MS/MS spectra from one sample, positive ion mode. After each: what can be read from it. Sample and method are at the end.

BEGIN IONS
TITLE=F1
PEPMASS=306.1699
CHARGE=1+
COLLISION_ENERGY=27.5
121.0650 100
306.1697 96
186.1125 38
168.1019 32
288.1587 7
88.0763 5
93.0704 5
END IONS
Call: Ion formula C17H24NO4+; adduct and structure open.
Fragment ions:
88.0763 C4H10NO+
93.0704 C7H9+
121.0650 C8H9O+
168.1019 C9H14NO2+
186.1125 C9H16NO3+
288.1587 C17H22NO3+ loss of H2O
306.1697 precursor

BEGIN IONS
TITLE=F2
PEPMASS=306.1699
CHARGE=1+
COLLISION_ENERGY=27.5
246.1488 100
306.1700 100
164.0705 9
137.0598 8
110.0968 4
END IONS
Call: C17H24NO4+; most likely C17H23NO4 as [M+H]+. No structure assigned.
Fragment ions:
137.0598 C8H9O2+
164.0705 C9H10NO2+
246.1488 C15H20NO2+ loss of C2H4O2
306.1700 precursor

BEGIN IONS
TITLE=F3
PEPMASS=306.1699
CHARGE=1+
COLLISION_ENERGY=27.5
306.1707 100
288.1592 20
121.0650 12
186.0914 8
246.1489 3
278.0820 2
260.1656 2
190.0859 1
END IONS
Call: C17H24NO4+; most likely C17H23NO4 as [M+H]+. No structure assigned.
Fragment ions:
121.0650 C8H9O+
186.0914 C12H12NO+
246.1489 C15H20NO2+ loss of C2H4O2
260.1656 C16H22NO2+ loss of CH2O2
288.1592 C17H22NO3+ loss of H2O
306.1707 precursor

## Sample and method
Study organism: Coptis chinensis
Acquired on: Q Exactive
Title: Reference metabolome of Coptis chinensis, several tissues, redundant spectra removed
